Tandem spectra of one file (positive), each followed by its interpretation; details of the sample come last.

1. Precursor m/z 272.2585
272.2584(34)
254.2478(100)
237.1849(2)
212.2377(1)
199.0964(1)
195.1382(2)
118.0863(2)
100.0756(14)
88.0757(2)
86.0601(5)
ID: Likely formula C16H33NO2 ([M+H]+, ion C16H34NO2+). Confidence 0.80. Eluted at 457 s.
Chance of each structure for C16H33NO2 [M+H]+: CCCCCCCCCCCCN1CCOC(O)C1 (in silico) 0.11 | something else 0.89
Assigned peaks: 272.2584 = C16H34NO2+ (precursor) | 254.2478 = C16H32NO+ (loss of H2O) | 100.0756 = C5H10NO+ | 86.0601 = C4H8NO+

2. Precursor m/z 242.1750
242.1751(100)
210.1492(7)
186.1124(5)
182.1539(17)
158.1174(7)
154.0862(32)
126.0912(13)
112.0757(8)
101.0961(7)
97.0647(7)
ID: Ion formula C13H24NO3+; adduct and structure open. Confidence 0.99. Eluted at 463 s.
Assigned peaks: 242.1751 = C13H24NO3+ (precursor) | 210.1492 = C12H20NO2+ (loss of CH4O) | 186.1124 = C9H16NO3+ (loss of C4H8) | 182.1539 = C11H20NO+ (loss of C2H4O2) | 158.1174 = C8H16NO2+ (loss of C5H8O) | 154.0862 = C8H12NO2+ (loss of C5H12O) | 126.0912 = C7H12NO+ | 112.0757 = C6H10NO+ | 101.0961 = C6H13O+ | 97.0647 = C6H9O+

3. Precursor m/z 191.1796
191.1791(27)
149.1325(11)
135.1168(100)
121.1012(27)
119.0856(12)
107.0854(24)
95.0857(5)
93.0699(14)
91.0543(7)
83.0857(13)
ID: Ion formula C14H23+; adduct and structure open. Confidence 1.00. Eluted at 463 s.
Assigned peaks: 191.1791 = C14H23+ (precursor) | 149.1325 = C11H17+ (loss of C3H6) | 135.1168 = C10H15+ (loss of C4H8) | 121.1012 = C9H13+ (loss of C5H10) | 119.0856 = C9H11+ (loss of C5H12) | 107.0854 = C8H11+ (loss of C6H12) | 95.0857 = C7H11+ (loss of C7H12) | 93.0699 = C7H9+ (loss of C7H14) | 91.0543 = C7H7+ | 83.0857 = C6H11+

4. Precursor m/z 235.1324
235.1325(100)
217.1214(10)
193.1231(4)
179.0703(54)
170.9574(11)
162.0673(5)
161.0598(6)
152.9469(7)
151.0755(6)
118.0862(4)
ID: Ion formula C14H19O3+; adduct and structure open. Confidence 1.00. Eluted at 464 s.
Assigned peaks: 235.1325 = C14H19O3+ (precursor) | 217.1214 = C14H17O2+ (loss of H2O) | 193.1231 = C12H17O2+ (loss of C2H2O) | 179.0703 = C10H11O3+ (loss of C4H8) | 161.0598 = C10H9O2+ (loss of C4H10O) | 151.0755 = C9H11O2+ (loss of C5H8O)

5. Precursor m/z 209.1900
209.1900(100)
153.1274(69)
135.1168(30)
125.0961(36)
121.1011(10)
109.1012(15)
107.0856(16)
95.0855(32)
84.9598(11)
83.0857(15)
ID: Ion formula C14H25O+; adduct and structure open. Confidence 1.00. Eluted at 467 s.
Assigned peaks: 209.1900 = C14H25O+ (precursor) | 153.1274 = C10H17O+ (loss of C4H8) | 135.1168 = C10H15+ (loss of C4H10O) | 125.0961 = C8H13O+ (loss of C6H12) | 121.1011 = C9H13+ (loss of C5H12O) | 109.1012 = C8H13+ | 107.0856 = C8H11+ | 95.0855 = C7H11+ | 83.0857 = C6H11+

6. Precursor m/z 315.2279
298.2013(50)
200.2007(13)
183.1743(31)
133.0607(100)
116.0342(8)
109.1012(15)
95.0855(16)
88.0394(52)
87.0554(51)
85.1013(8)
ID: Likely formula C16H30N2O4 ([M+H]+, ion C16H31N2O4+). Confidence 0.99. Eluted at 470 s.
Assigned peaks: 298.2013 = C16H28NO4+ (loss of NH3) | 200.2007 = C12H26NO+ | 183.1743 = C12H23O+ | 133.0607 = C4H9N2O3+ | 116.0342 = C4H6NO3+ | 109.1012 = C8H13+ | 95.0855 = C7H11+ | 88.0394 = C3H6NO2+ | 87.0554 = C3H7N2O+ | 85.1013 = C6H13+

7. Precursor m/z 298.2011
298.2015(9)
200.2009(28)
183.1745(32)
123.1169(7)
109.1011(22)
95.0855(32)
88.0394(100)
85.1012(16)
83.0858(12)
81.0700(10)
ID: Ion formula C16H28NO4+; adduct and structure open. Confidence 1.00. Possibly an in-source product of scan 6. Eluted at 470 s.
Assigned peaks: 298.2015 = C16H28NO4+ (precursor) | 200.2009 = C12H26NO+ (loss of C4H2O3) | 183.1745 = C12H23O+ | 123.1169 = C9H15+ | 109.1011 = C8H13+ | 95.0855 = C7H11+ | 88.0394 = C3H6NO2+ | 85.1012 = C6H13+ | 83.0858 = C6H11+ | 81.0700 = C6H9+

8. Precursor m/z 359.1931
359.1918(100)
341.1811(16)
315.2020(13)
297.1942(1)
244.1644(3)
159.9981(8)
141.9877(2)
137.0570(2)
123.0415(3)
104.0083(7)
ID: No confident match or formula. Eluted at 470 s.

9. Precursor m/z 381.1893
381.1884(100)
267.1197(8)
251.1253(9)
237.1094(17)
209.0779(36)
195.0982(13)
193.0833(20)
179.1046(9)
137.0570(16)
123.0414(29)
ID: Likely formula C18H30O7 ([M+Na]+, ion C18H30NaO7+). Confidence 0.94. Eluted at 471 s.
Assigned peaks: 381.1884 = C18H30NaO7+ (precursor) | 267.1197 = C12H20NaO5+ | 251.1253 = C12H20NaO4+ | 237.1094 = C11H18NaO4+ | 209.0779 = C9H14NaO4+ | 195.0982 = C9H16NaO3+ | 193.0833 = C9H14NaO3+ | 179.1046 = C9H16NaO2+ | 137.0570 = C6H10NaO2+ | 123.0414 = C5H8NaO2+

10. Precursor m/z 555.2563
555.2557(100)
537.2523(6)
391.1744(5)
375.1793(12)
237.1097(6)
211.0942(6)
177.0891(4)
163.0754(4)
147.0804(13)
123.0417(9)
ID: Not annotated. Eluted at 475 s.

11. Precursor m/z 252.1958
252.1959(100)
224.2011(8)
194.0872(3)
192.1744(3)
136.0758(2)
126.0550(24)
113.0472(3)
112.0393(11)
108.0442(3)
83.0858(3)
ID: Ion formula C15H26NO2+; adduct and structure open. Confidence 1.00. Eluted at 478 s.
Assigned peaks: 252.1959 = C15H26NO2+ (precursor) | 224.2011 = C14H26NO+ (loss of CO) | 192.1744 = C13H22N+ (loss of C2H4O2) | 136.0758 = C8H10NO+ | 126.0550 = C6H8NO2+ | 112.0393 = C5H6NO2+ | 108.0442 = C6H6NO+ | 83.0858 = C6H11+

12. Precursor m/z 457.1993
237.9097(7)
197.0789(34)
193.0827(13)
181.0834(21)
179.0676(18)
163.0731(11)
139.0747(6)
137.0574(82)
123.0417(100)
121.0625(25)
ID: Unassigned. Eluted at 478 s.

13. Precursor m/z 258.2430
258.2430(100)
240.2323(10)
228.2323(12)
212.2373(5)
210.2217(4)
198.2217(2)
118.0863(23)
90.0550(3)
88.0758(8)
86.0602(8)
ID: Likely formula C15H31NO2 ([M+H]+, ion C15H32NO2+). Confidence 0.75. Eluted at 480 s.
Assigned peaks: 258.2430 = C15H32NO2+ (precursor) | 240.2323 = C15H30NO+ (loss of H2O) | 228.2323 = C14H30NO+ (loss of CH2O) | 212.2373 = C14H30N+ (loss of CH2O2) | 210.2217 = C14H28N+ (loss of CH4O2) | 198.2217 = C13H28N+ (loss of C2H4O2) | 118.0863 = C5H12NO2+ | 90.0550 = C3H8NO2+ | 88.0758 = C4H10NO+ | 86.0602 = C4H8NO+

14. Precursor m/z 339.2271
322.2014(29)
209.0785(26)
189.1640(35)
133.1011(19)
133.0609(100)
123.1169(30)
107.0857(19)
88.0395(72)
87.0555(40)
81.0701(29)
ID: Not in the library, but it fragments like FA 14:1 amide of asparagine offset by -2.0157 = -H2. (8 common, 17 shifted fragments) Formula C18H30N2O4, [M+H]+. Likely change: two fewer hydrogens (one more ring or double bond). The scaffold is a hypothesis. Eluted at 483 s.
Assigned peaks: 322.2014 = C18H28NO4+ (loss of NH3) | 189.1640 = C14H21+ | 133.1011 = C10H13+ | 133.0609 = C4H9N2O3+ | 123.1169 = C9H15+ | 107.0857 = C8H11+ | 88.0395 = C3H6NO2+ | 87.0555 = C3H7N2O+ | 81.0701 = C6H9+

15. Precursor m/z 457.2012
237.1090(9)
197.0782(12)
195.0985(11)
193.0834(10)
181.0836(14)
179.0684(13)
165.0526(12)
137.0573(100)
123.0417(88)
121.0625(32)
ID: Unknown. Eluted at 485 s.

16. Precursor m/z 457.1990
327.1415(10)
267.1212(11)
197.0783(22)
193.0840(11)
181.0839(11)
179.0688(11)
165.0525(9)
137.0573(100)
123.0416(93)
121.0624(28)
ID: Not annotated. Eluted at 486 s.

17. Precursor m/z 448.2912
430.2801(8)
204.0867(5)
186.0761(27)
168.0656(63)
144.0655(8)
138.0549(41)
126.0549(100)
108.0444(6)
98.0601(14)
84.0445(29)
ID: Likely formula C22H41NO8 ([M+H]+, ion C22H42NO8+). Confidence 0.99. Eluted at 487 s.
Chance of each structure for C22H41NO8 [M+H]+: CC(=O)N(C(=O)CCCCCCCCCCCCCO)C1C(O)OC(CO)C(O)C1O (in silico) 0.09 | CCCCCCCCCCCC(O)CC(=O)C1(O)OC(CO)C(O)C(O)C1NC(C)=O 0.05 | CCCCCCCCCCCC(O)CC(=O)OC1OC(CO)C(O)C(O)C1NC(C)=O 0.05 | something else 0.81
Assigned peaks: 430.2801 = C22H40NO7+ (loss of H2O) | 204.0867 = C8H14NO5+ | 186.0761 = C8H12NO4+ | 168.0656 = C8H10NO3+ | 144.0655 = C6H10NO3+ | 138.0549 = C7H8NO2+ | 126.0549 = C6H8NO2+ | 108.0444 = C6H6NO+ | 98.0601 = C5H8NO+ | 84.0445 = C4H6NO+

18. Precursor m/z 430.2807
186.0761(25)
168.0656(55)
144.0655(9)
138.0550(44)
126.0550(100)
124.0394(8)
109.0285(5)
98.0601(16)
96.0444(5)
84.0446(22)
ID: Ion formula C22H40NO7+; adduct and structure open. Likely class: Organooxygen compounds. Confidence 0.99. Eluted at 487 s.
Chance of each structure for C22H41NO8 [M+H-H2O]+: CCCCCCCCCCCC(O)CC(=O)OC1C(O)C(CO)OC(O)C1NC(C)=O 0.09 | something else 0.91
Assigned peaks: 186.0761 = C8H12NO4+ | 168.0656 = C8H10NO3+ | 144.0655 = C6H10NO3+ | 138.0550 = C7H8NO2+ | 126.0550 = C6H8NO2+ | 124.0394 = C6H6NO2+ | 109.0285 = C6H5O2+ | 98.0601 = C5H8NO+ | 96.0444 = C5H6NO+ | 84.0446 = C4H6NO+

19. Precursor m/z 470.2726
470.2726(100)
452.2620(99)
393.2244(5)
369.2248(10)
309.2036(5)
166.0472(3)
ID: Best ion formula, uncertain: C22H41NNaO8+. Confidence 0.57. Eluted at 487 s.
Assigned peaks: 470.2726 = C22H41NNaO8+ (precursor) | 452.2620 = C22H39NNaO7+ (loss of H2O) | 393.2244 = C20H34NaO6+ (loss of C2H7NO2) | 369.2248 = C18H34NaO6+ | 309.2036 = C16H30NaO4+

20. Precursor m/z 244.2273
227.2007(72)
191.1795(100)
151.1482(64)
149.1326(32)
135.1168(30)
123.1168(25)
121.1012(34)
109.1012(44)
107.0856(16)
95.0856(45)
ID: Ion formula C14H30NO2+; adduct and structure open. Confidence 1.00. Eluted at 488 s.
Assigned peaks: 227.2007 = C14H27O2+ (loss of NH3) | 191.1795 = C14H23+ (loss of 2 H2O + NH3) | 151.1482 = C11H19+ (loss of C3H11NO2) | 149.1326 = C11H17+ (loss of C3H13NO2) | 123.1168 = C9H15+ | 121.1012 = C9H13+ | 109.1012 = C8H13+ | 107.0856 = C8H11+ | 95.0856 = C7H11+

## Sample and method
Sample origin: Escherichia coli
Instrument: Q Exactive
Preparation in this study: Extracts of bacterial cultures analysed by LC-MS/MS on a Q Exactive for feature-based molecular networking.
Sample metadata: strain: Nissle
Dataset: LC-MS viewer Example Data E. coli Nissel
Repository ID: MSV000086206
